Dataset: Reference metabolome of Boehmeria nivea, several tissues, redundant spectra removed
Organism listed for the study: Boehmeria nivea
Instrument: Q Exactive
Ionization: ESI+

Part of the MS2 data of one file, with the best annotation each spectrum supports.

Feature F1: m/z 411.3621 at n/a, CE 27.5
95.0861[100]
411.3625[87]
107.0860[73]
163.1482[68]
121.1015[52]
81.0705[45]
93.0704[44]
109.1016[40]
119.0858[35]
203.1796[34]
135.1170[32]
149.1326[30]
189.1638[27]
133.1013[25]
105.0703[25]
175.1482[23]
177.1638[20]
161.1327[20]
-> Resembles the [M+H-H2O]+ spectrum of Katonic acid methyl ester (COC(=O)C1(C)CCC2(C)CCC3(C)C(=CCC4C5(C)CCC(O)C(C)(C)C5CCC43C)C2C1, m/z 453.3727); the precursor differs by -C2H2O. Ion formula C29H47O+.
Peaks: 411.3625: C29H47O+ (precursor) | 203.1796: C15H23+ | 189.1638: C14H21+ | 177.1638: C13H21+ | 175.1482: C13H19+ | 163.1482: C12H19+ | 161.1327: C12H17+ | 149.1326: C11H17+ | 135.1170: C10H15+ | 133.1013: C10H13+ | 121.1015: C9H13+ | 119.0858: C9H11+ | 109.1016: C8H13+ | 107.0860: C8H11+ | 105.0703: C8H9+ | 95.0861: C7H11+ | 93.0704: C7H9+ | 81.0705: C6H9+

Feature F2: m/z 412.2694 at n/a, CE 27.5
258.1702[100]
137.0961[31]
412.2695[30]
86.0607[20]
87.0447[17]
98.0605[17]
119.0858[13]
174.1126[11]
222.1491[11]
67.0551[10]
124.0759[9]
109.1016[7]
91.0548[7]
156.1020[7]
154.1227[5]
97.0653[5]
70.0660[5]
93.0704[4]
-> The ion is C22H38NO6+. (p = 0.95).
Peaks: 412.2695: C22H38NO6+ (precursor) | 258.1702: C13H24NO4+ (C9H14O2 lost) | 222.1491: C13H20NO2+ (C9H18O4 lost) | 174.1126: C8H16NO3+ | 156.1020: C8H14NO2+ | 154.1227: C9H16NO+ | 137.0961: C9H13O+ | 124.0759: C7H10NO+ | 119.0858: C9H11+ | 109.1016: C8H13+ | 98.0605: C5H8NO+ | 97.0653: C6H9O+ | 91.0548: C7H7+ | 87.0447: C4H7O2+ | 86.0607: C4H8NO+ | 70.0660: C4H8N+ | 67.0551: C5H7+

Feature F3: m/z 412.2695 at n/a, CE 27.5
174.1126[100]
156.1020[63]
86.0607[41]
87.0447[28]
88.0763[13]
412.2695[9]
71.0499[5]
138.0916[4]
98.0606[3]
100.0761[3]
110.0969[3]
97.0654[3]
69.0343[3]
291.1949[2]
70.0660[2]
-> Ion formula probably C22H38NO6+. (p = 0.68).
Peaks: 412.2695: C22H38NO6+ (precursor) | 174.1126: C8H16NO3+ | 156.1020: C8H14NO2+ | 138.0916: C8H12NO+ | 88.0763: C4H10NO+ | 87.0447: C4H7O2+ | 86.0607: C4H8NO+ | 71.0499: C4H7O+

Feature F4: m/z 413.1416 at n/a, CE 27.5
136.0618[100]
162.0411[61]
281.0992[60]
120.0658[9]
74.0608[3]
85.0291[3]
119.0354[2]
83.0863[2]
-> N6-Threonylcarbamoyladenosine, C15H20N6O8, [M+H]+, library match (level 2). SMILES CC(O)C(NC(=O)Nc1ncnc2c1ncn2C1OC(CO)C(O)C1O)C(=O)O. Compound class: Purine nucleosides.
Peaks: 120.0658: C4H10NO3+ from *NC(C(=O)O)C(C)O | 119.0354: C5H3N4+ | 85.0291: C4H5O2+ | 74.0608: C3H8NO+

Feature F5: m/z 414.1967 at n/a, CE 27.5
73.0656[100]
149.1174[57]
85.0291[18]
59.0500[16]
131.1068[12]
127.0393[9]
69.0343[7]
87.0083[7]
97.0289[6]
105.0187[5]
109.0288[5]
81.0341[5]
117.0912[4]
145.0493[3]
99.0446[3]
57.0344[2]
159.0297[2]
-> C16H32NO11+; most likely C16H28O11 as [M+NH4]+. No structure assigned. (p = 0.99).
Peaks: 149.1174: C7H17O3+ | 131.1068: C7H15O2+ | 127.0393: C6H7O3+ | 109.0288: C6H5O2+ | 105.0187: C3H5O4+ | 97.0289: C5H5O2+ | 87.0083: C3H3O3+ | 85.0291: C4H5O2+ | 81.0341: C5H5O+ | 73.0656: C4H9O+ | 69.0343: C4H5O+ | 59.0500: C3H7O+

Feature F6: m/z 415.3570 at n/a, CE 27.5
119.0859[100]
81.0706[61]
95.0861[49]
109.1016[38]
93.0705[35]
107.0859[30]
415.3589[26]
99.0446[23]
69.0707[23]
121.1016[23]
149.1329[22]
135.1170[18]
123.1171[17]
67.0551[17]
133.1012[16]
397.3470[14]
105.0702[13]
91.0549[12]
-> C28H47O2+; most likely C28H46O2 as [M+H]+. No structure assigned. Class: Steroids and steroid derivatives. (p = 0.81).
Possible structures for C28H46O2 [M+H]+ (probability): 7-Ketocampesterol, CC(C)C(C)CCC(C)C1CCC2C3C(=O)C=C4CC(O)CCC4(C)C3CCC12C (12%) | CC(C)C(C)CCC(C)C1CCC2C3C(C=O)=C4CC(O)CCC4(C)C3CCC12C (10%) | 5a-Campestan-3,6-dion, CC(C)C(C)CCC(C)C1CCC2C3CC(=O)C4CC(=O)CCC4(C)C3CCC12C (4%) | CCC(CCCC1CCC2C3C(=O)C=C4CC(O)CCC4(C)C3CCC12C)C(C)C (4%) | CC(CCCC(C)(C)C)C1CCC2C3C(=O)C=C4CC(O)CCC4(C)C3CCC12C (3%) | none of these (67%)
Peaks: 415.3589: C28H47O2+ (precursor) | 397.3470: C28H45O+ (H2O lost) | 149.1329: C11H17+ | 135.1170: C10H15+ | 133.1012: C10H13+ | 123.1171: C9H15+ | 121.1016: C9H13+ | 119.0859: C9H11+ | 109.1016: C8H13+ | 107.0859: C8H11+ | 105.0702: C8H9+ | 99.0446: C5H7O2+ | 95.0861: C7H11+ | 93.0705: C7H9+ | 91.0549: C7H7+ | 81.0706: C6H9+ | 69.0707: C5H9+ | 67.0551: C5H7+

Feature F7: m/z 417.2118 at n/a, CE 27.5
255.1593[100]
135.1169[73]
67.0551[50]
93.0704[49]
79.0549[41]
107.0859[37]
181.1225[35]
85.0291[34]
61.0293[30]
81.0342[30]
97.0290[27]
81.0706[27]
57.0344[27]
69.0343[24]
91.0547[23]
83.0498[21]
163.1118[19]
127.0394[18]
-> The ion is C20H33O9+. (p = 0.96).
Peaks: 255.1593: C14H23O4+ (C6H10O5 lost) | 181.1225: C11H17O2+ | 163.1118: C11H15O+ | 135.1169: C10H15+ | 127.0394: C6H7O3+ | 107.0859: C8H11+ | 97.0290: C5H5O2+ | 93.0704: C7H9+ | 91.0547: C7H7+ | 85.0291: C4H5O2+ | 83.0498: C5H7O+ | 81.0706: C6H9+ | 81.0342: C5H5O+ | 79.0549: C6H7+ | 69.0343: C4H5O+ | 67.0551: C5H7+ | 61.0293: C2H5O2+ | 57.0344: C3H5O+

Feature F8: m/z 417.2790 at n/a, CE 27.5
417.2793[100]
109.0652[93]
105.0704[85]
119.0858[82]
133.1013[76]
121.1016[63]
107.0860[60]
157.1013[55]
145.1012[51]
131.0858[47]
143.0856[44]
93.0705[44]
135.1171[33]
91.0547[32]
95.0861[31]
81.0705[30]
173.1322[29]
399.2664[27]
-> Ion formula probably C29H37O2+. (p = 0.77).
Peaks: 417.2793: C29H37O2+ (precursor) | 173.1322: C13H17+ | 157.1013: C12H13+ | 145.1012: C11H13+ | 143.0856: C11H11+ | 135.1171: C10H15+ | 133.1013: C10H13+ | 131.0858: C10H11+ | 121.1016: C9H13+ | 119.0858: C9H11+ | 109.0652: C7H9O+ | 107.0860: C8H11+ | 105.0704: C8H9+ | 95.0861: C7H11+ | 93.0705: C7H9+ | 91.0547: C7H7+ | 81.0705: C6H9+

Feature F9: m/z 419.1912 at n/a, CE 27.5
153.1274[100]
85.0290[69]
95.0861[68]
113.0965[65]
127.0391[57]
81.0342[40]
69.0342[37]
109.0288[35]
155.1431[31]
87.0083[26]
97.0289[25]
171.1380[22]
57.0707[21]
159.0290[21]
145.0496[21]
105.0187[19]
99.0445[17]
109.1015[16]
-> The ion is C19H31O10+. (p = 0.98).
Peaks: 171.1380: C10H19O2+ | 159.0290: C6H7O5+ | 155.1431: C10H19O+ | 153.1274: C10H17O+ | 145.0496: C6H9O4+ | 127.0391: C6H7O3+ | 113.0965: C7H13O+ | 109.1015: C8H13+ | 109.0288: C6H5O2+ | 105.0187: C3H5O4+ | 99.0445: C5H7O2+ | 97.0289: C5H5O2+ | 95.0861: C7H11+ | 87.0083: C3H3O3+ | 85.0290: C4H5O2+ | 81.0342: C5H5O+ | 69.0342: C4H5O+ | 57.0707: C4H9+

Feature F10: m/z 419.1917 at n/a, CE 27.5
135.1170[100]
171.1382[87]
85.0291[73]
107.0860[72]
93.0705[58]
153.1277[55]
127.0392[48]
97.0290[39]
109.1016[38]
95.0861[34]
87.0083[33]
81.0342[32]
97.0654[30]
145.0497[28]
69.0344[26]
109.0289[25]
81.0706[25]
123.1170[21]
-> C19H31O10+; most likely C19H30O10 as [M+H]+. No structure assigned. (p = 0.76).
Peaks: 171.1382: C10H19O2+ | 153.1277: C10H17O+ | 145.0497: C6H9O4+ | 135.1170: C10H15+ | 127.0392: C6H7O3+ | 123.1170: C9H15+ | 109.1016: C8H13+ | 109.0289: C6H5O2+ | 107.0860: C8H11+ | 97.0654: C6H9O+ | 97.0290: C5H5O2+ | 95.0861: C7H11+ | 93.0705: C7H9+ | 87.0083: C3H3O3+ | 85.0291: C4H5O2+ | 81.0706: C6H9+ | 81.0342: C5H5O+ | 69.0344: C4H5O+

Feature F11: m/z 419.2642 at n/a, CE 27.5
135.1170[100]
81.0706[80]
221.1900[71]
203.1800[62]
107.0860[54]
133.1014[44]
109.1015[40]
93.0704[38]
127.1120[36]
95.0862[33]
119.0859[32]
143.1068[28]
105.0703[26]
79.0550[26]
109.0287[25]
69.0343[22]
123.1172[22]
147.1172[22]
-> C21H39O8+; most likely C21H38O8 as [M+H]+. No structure assigned. (p = 0.93).
Peaks: 221.1900: C15H25O+ (C6H14O7 lost) | 203.1800: C15H23+ | 147.1172: C11H15+ | 143.1068: C8H15O2+ | 135.1170: C10H15+ | 133.1014: C10H13+ | 127.1120: C8H15O+ | 123.1172: C9H15+ | 119.0859: C9H11+ | 109.1015: C8H13+ | 109.0287: C6H5O2+ | 107.0860: C8H11+ | 105.0703: C8H9+ | 95.0862: C7H11+ | 93.0704: C7H9+ | 81.0706: C6H9+ | 79.0550: C6H7+ | 69.0343: C4H5O+

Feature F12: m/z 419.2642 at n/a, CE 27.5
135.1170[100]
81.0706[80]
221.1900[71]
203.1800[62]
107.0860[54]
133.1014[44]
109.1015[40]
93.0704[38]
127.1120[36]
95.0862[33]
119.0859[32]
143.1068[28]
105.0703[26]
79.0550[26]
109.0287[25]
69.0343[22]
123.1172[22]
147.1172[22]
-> C21H39O8+; most likely C21H38O8 as [M+H]+. No structure assigned. (p = 0.93).
Peaks: 221.1900: C15H25O+ (C6H14O7 lost) | 203.1800: C15H23+ | 147.1172: C11H15+ | 143.1068: C8H15O2+ | 135.1170: C10H15+ | 133.1014: C10H13+ | 127.1120: C8H15O+ | 123.1172: C9H15+ | 119.0859: C9H11+ | 109.1015: C8H13+ | 109.0287: C6H5O2+ | 107.0860: C8H11+ | 105.0703: C8H9+ | 95.0862: C7H11+ | 93.0704: C7H9+ | 81.0706: C6H9+ | 79.0550: C6H7+ | 69.0343: C4H5O+

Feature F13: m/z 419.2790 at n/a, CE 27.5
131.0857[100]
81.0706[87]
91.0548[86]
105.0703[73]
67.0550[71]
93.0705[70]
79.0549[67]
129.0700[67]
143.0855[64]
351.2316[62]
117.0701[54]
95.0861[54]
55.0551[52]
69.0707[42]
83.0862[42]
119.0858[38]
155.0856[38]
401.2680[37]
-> The ion is C25H39O5+. (p = 1.00).
Peaks: 155.0856: C12H11+ | 143.0855: C11H11+ | 131.0857: C10H11+ | 129.0700: C10H9+ | 119.0858: C9H11+ | 117.0701: C9H9+ | 105.0703: C8H9+ | 95.0861: C7H11+ | 93.0705: C7H9+ | 91.0548: C7H7+ | 83.0862: C6H11+ | 81.0706: C6H9+ | 79.0549: C6H7+ | 69.0707: C5H9+ | 67.0550: C5H7+ | 55.0551: C4H7+

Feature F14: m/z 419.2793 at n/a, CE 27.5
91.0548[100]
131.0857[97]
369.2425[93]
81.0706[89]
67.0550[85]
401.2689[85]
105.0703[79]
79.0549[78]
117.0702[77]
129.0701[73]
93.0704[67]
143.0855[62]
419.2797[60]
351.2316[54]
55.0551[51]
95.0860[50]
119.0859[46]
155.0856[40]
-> The ion is C25H39O5+. (p = 1.00).
Peaks: 419.2797: C25H39O5+ (precursor) | 401.2689: C25H37O4+ (H2O lost) | 369.2425: C24H33O3+ (CH6O2 lost) | 155.0856: C12H11+ | 143.0855: C11H11+ | 131.0857: C10H11+ | 129.0701: C10H9+ | 119.0859: C9H11+ | 117.0702: C9H9+ | 105.0703: C8H9+ | 95.0860: C7H11+ | 93.0704: C7H9+ | 91.0548: C7H7+ | 81.0706: C6H9+ | 79.0549: C6H7+ | 67.0550: C5H7+ | 55.0551: C4H7+

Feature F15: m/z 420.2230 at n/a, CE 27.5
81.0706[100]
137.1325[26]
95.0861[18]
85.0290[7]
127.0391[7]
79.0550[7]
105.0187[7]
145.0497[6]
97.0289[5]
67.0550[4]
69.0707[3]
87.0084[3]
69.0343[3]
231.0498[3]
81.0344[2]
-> C19H34NO9+; most likely C19H30O9 as [M+NH4]+. No structure assigned. (p = 0.98).
Possible structures for C19H30O9 [M+NH4]+ (probability): C=CC(C)(CCC=C(C)C)OC1OC(COC(=O)CC(=O)O)C(O)C(O)C1O (44%) | CC(C)=CCCC(C)=CCOC1OC(COC(=O)CC(=O)O)C(O)C(O)C1O (33%) | none of these (23%)
Peaks: 145.0497: C6H9O4+ | 137.1325: C10H17+ | 127.0391: C6H7O3+ | 105.0187: C3H5O4+ | 97.0289: C5H5O2+ | 95.0861: C7H11+ | 85.0290: C4H5O2+ | 81.0706: C6H9+ | 79.0550: C6H7+ | 67.0550: C5H7+

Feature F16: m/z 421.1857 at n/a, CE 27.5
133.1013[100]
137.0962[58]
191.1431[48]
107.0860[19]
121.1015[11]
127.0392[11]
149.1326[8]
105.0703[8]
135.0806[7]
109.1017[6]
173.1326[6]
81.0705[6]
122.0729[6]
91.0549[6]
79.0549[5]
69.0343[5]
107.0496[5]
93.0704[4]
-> The ion is C22H29O8+. (p = 0.93).
Peaks: 191.1431: C13H19O+ | 173.1326: C13H17+ | 149.1326: C11H17+ | 137.0962: C9H13O+ | 135.0806: C9H11O+ | 133.1013: C10H13+ | 127.0392: C6H7O3+ | 121.1015: C9H13+ | 109.1017: C8H13+ | 107.0860: C8H11+ | 107.0496: C7H7O+ | 105.0703: C8H9+ | 93.0704: C7H9+ | 91.0549: C7H7+ | 81.0705: C6H9+ | 79.0549: C6H7+ | 69.0343: C4H5O+

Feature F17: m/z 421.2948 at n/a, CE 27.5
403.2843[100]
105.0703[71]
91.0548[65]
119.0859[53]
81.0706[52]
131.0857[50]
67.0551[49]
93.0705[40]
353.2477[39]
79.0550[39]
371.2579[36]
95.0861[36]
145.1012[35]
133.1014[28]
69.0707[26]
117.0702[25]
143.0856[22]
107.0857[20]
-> The ion is C25H41O5+. (p = 0.99).
Peaks: 403.2843: C25H39O4+ (H2O lost) | 353.2477: C24H33O2+ (CH8O3 lost) | 145.1012: C11H13+ | 143.0856: C11H11+ | 133.1014: C10H13+ | 131.0857: C10H11+ | 119.0859: C9H11+ | 117.0702: C9H9+ | 107.0857: C8H11+ | 105.0703: C8H9+ | 95.0861: C7H11+ | 93.0705: C7H9+ | 91.0548: C7H7+ | 81.0706: C6H9+ | 79.0550: C6H7+ | 69.0707: C5H9+ | 67.0551: C5H7+

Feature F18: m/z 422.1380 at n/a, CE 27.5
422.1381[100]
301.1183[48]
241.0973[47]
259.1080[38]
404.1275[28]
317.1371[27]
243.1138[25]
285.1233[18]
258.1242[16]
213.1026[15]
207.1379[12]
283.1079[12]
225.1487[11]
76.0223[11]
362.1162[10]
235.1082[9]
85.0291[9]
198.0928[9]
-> The ion is C19H24N3O6S+. (p = 0.93).
Peaks: 422.1381: C19H24N3O6S+ (precursor) | 404.1275: C19H22N3O5S+ (H2O lost) | 317.1371: C16H19N3O4+• | 301.1183: C16H17N2O4+ (C3H7NO2S lost) | 285.1233: C16H17N2O3+ (C3H7NO3S lost) | 283.1079: C16H15N2O3+ (C3H9NO3S lost) | 259.1080: C14H15N2O3+ (C5H9NO3S lost) | 258.1242: C14H16N3O2+ (C5H8O4S lost) | 243.1138: C14H15N2O2+ (C5H9NO4S lost) | 241.0973: C14H13N2O2+ (C5H11NO4S lost) | 235.1082: C12H15N2O3+ (C7H9NO3S lost) | 225.1487: C13H21O3+ (C6H3N3O3S lost) | 213.1026: C13H13N2O+ | 207.1379: C13H19O2+ | 198.0928: C13H12NO+ | 85.0291: C4H5O2+ | 76.0223: C2H6NS+

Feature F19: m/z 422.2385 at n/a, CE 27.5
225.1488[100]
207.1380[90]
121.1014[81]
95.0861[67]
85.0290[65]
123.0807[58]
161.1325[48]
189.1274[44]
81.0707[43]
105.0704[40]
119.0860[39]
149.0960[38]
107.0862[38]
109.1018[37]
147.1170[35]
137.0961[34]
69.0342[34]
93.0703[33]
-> C19H36NO9+; most likely C19H32O9 as [M+NH4]+. No structure assigned. (p = 0.96).
Peaks: 225.1488: C13H21O3+ (C6H15NO6 lost) | 207.1380: C13H19O2+ | 189.1274: C13H17O+ | 161.1325: C12H17+ | 149.0960: C10H13O+ | 147.1170: C11H15+ | 137.0961: C9H13O+ | 123.0807: C8H11O+ | 121.1014: C9H13+ | 119.0860: C9H11+ | 109.1018: C8H13+ | 107.0862: C8H11+ | 105.0704: C8H9+ | 95.0861: C7H11+ | 93.0703: C7H9+ | 85.0290: C4H5O2+ | 81.0707: C6H9+ | 69.0342: C4H5O+

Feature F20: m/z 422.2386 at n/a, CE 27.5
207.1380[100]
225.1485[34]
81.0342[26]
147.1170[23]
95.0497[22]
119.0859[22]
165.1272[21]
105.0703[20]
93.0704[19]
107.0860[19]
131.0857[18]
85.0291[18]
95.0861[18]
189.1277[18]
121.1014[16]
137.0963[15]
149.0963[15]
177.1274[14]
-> C19H36NO9+; most likely C19H32O9 as [M+NH4]+. No structure assigned. (p = 0.99).
Peaks: 225.1485: C13H21O3+ (C6H15NO6 lost) | 207.1380: C13H19O2+ | 189.1277: C13H17O+ | 177.1274: C12H17O+ | 165.1272: C11H17O+ | 149.0963: C10H13O+ | 147.1170: C11H15+ | 137.0963: C9H13O+ | 131.0857: C10H11+ | 121.1014: C9H13+ | 119.0859: C9H11+ | 107.0860: C8H11+ | 105.0703: C8H9+ | 95.0861: C7H11+ | 95.0497: C6H7O+ | 93.0704: C7H9+ | 85.0291: C4H5O2+ | 81.0342: C5H5O+

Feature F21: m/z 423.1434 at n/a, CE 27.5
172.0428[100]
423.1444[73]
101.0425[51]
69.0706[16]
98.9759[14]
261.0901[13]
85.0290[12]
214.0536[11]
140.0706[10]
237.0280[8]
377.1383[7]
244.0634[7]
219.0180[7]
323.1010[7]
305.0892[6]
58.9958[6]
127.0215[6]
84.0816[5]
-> C16H27N2O9S+; most likely C16H26N2O9S as [M+H]+. No structure assigned. (p = 0.91).
Peaks: 423.1444: C16H27N2O9S+ (precursor) | 377.1383: C15H25N2O7S+ (CH2O2 lost) | 219.0180: C4H11O8S+ | 214.0536: C9H12NO3S+ | 172.0428: C7H10NO2S+ | 140.0706: C7H10NO2+ | 127.0215: C6H7OS+ | 101.0425: C5H9S+ | 98.9759: H3O4S+ | 85.0290: C4H5O2+ | 84.0816: C5H10N+ | 69.0706: C5H9+ | 58.9958: C2H3S+

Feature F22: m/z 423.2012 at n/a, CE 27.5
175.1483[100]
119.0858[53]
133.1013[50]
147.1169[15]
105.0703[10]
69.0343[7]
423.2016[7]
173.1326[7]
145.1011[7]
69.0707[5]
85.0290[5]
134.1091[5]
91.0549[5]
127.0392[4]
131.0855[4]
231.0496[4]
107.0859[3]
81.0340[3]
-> The ion is C22H31O8+. (p = 0.97).
Peaks: 423.2016: C22H31O8+ (precursor) | 175.1483: C13H19+ | 173.1326: C13H17+ | 147.1169: C11H15+ | 145.1011: C11H13+ | 133.1013: C10H13+ | 127.0392: C6H7O3+ | 119.0858: C9H11+ | 105.0703: C8H9+ | 91.0549: C7H7+ | 85.0290: C4H5O2+ | 69.0707: C5H9+ | 69.0343: C4H5O+

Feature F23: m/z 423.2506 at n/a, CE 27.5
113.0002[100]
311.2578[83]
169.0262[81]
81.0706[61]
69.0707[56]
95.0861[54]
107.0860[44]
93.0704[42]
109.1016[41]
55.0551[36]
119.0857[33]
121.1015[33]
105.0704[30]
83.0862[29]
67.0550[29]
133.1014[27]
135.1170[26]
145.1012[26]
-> C20H40O7P+; most likely C20H39O7P as [M+H]+. No structure assigned. Class: Glycerophospholipids. (p = 0.92).
Possible structures for C20H39O7P [M+H]+ (probability): CCCCCCC=CCCCCCCCC(=O)OCC(O)COP(=O)(O)OC (in silico) (18%) | none of these (82%)
Peaks: 169.0262: C4H10O5P+ | 145.1012: C11H13+ | 135.1170: C10H15+ | 133.1014: C10H13+ | 121.1015: C9H13+ | 119.0857: C9H11+ | 113.0002: CH6O4P+ | 109.1016: C8H13+ | 107.0860: C8H11+ | 105.0704: C8H9+ | 95.0861: C7H11+ | 93.0704: C7H9+ | 83.0862: C6H11+ | 81.0706: C6H9+ | 69.0707: C5H9+ | 67.0550: C5H7+ | 55.0551: C4H7+

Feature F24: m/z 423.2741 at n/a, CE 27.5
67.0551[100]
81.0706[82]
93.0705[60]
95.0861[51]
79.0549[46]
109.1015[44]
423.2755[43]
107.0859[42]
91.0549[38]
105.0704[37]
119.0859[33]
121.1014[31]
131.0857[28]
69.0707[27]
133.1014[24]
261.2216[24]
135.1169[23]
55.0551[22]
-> The ion is C24H39O6+. (p = 0.99).
Peaks: 423.2755: C24H39O6+ (precursor) | 261.2216: C18H29O+ (C6H10O5 lost) | 135.1169: C10H15+ | 133.1014: C10H13+ | 131.0857: C10H11+ | 121.1014: C9H13+ | 119.0859: C9H11+ | 109.1015: C8H13+ | 107.0859: C8H11+ | 105.0704: C8H9+ | 95.0861: C7H11+ | 93.0705: C7H9+ | 91.0549: C7H7+ | 81.0706: C6H9+ | 79.0549: C6H7+ | 69.0707: C5H9+ | 67.0551: C5H7+ | 55.0551: C4H7+

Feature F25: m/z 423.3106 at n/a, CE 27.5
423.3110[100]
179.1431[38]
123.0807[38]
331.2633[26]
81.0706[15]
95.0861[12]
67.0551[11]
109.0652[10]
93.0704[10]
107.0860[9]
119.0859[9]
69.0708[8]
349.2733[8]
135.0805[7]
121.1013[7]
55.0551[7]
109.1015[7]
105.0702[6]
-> C25H43O5+; most likely C25H42O5 as [M+H]+. No structure assigned. (p = 0.83).
Possible structures for C25H42O5 [M+H]+ (probability): CCCCCc1oc(C=CCCCCCCCCC(=O)OCC(O)CO)c(C)c1C (in silico) (16%) | none of these (84%)
Peaks: 423.3110: C25H43O5+ (precursor) | 331.2633: C22H35O2+ (C3H8O3 lost) | 179.1431: C12H19O+ | 135.0805: C9H11O+ | 123.0807: C8H11O+ | 121.1013: C9H13+ | 119.0859: C9H11+ | 109.1015: C8H13+ | 109.0652: C7H9O+ | 107.0860: C8H11+ | 105.0702: C8H9+ | 95.0861: C7H11+ | 93.0704: C7H9+ | 81.0706: C6H9+ | 69.0708: C5H9+ | 67.0551: C5H7+ | 55.0551: C4H7+

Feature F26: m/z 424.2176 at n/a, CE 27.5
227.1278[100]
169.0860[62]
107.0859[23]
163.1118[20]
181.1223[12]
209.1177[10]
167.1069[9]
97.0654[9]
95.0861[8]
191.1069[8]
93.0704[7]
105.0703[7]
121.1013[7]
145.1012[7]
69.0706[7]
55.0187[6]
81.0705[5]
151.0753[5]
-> The ion is C18H34NO10+. (p = 1.00).
Peaks: 227.1278: C12H19O4+ (C6H15NO6 lost) | 209.1177: C12H17O3+ | 191.1069: C12H15O2+ | 181.1223: C11H17O2+ | 169.0860: C9H13O3+ | 167.1069: C10H15O2+ | 163.1118: C11H15O+ | 151.0753: C9H11O2+ | 145.1012: C11H13+ | 121.1013: C9H13+ | 107.0859: C8H11+ | 105.0703: C8H9+ | 97.0654: C6H9O+ | 95.0861: C7H11+ | 93.0704: C7H9+ | 81.0705: C6H9+ | 69.0706: C5H9+ | 55.0187: C3H3O+

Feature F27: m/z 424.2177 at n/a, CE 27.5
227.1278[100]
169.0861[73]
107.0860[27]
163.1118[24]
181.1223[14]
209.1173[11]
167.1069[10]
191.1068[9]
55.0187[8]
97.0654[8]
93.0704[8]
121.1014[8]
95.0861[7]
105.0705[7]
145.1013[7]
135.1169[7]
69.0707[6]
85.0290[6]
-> The ion is C18H34NO10+. (p = 1.00).
Peaks: 227.1278: C12H19O4+ (C6H15NO6 lost) | 209.1173: C12H17O3+ | 191.1068: C12H15O2+ | 181.1223: C11H17O2+ | 169.0861: C9H13O3+ | 167.1069: C10H15O2+ | 163.1118: C11H15O+ | 145.1013: C11H13+ | 135.1169: C10H15+ | 121.1014: C9H13+ | 107.0860: C8H11+ | 105.0705: C8H9+ | 97.0654: C6H9O+ | 95.0861: C7H11+ | 93.0704: C7H9+ | 85.0290: C4H5O2+ | 69.0707: C5H9+ | 55.0187: C3H3O+

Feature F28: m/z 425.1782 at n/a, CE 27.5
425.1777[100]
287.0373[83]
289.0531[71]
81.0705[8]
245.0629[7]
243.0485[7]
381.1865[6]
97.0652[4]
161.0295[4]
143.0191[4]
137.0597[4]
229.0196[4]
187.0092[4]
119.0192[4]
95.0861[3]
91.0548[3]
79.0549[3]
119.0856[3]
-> C19H30NaO9+; most likely C19H30O9 as [M+Na]+. No structure assigned. (p = 0.94).
Possible structures for C19H30O9 [M+Na]+ (probability): C=CC(C)(CCC=C(C)C)OC1OC(COC(=O)CC(=O)O)C(O)C(O)C1O (49%) | CC(C)=CCCC(C)=CCOC1OC(COC(=O)CC(=O)O)C(O)C(O)C1O (18%) | none of these (33%)
Peaks: 425.1777: C19H30NaO9+ (precursor) | 289.0531: C9H14NaO9+ (C10H16 lost) | 287.0373: C9H12NaO9+ (C10H18 lost) | 243.0485: C8H12NaO7+ (C11H18O2 lost) | 187.0092: C3H7O9+ | 143.0191: C2H7O7+ | 137.0597: C8H9O2+ | 97.0652: C6H9O+ | 95.0861: C7H11+ | 81.0705: C6H9+

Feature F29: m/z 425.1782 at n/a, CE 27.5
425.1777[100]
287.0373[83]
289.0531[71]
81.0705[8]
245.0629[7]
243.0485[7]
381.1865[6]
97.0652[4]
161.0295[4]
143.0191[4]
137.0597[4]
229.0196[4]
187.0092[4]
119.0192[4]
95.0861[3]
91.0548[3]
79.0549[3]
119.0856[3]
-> C19H30NaO9+; most likely C19H30O9 as [M+Na]+. No structure assigned. (p = 0.94).
Possible structures for C19H30O9 [M+Na]+ (probability): C=CC(C)(CCC=C(C)C)OC1OC(COC(=O)CC(=O)O)C(O)C(O)C1O (49%) | CC(C)=CCCC(C)=CCOC1OC(COC(=O)CC(=O)O)C(O)C(O)C1O (18%) | none of these (33%)
Peaks: 425.1777: C19H30NaO9+ (precursor) | 289.0531: C9H14NaO9+ (C10H16 lost) | 287.0373: C9H12NaO9+ (C10H18 lost) | 243.0485: C8H12NaO7+ (C11H18O2 lost) | 187.0092: C3H7O9+ | 143.0191: C2H7O7+ | 137.0597: C8H9O2+ | 97.0652: C6H9O+ | 95.0861: C7H11+ | 81.0705: C6H9+
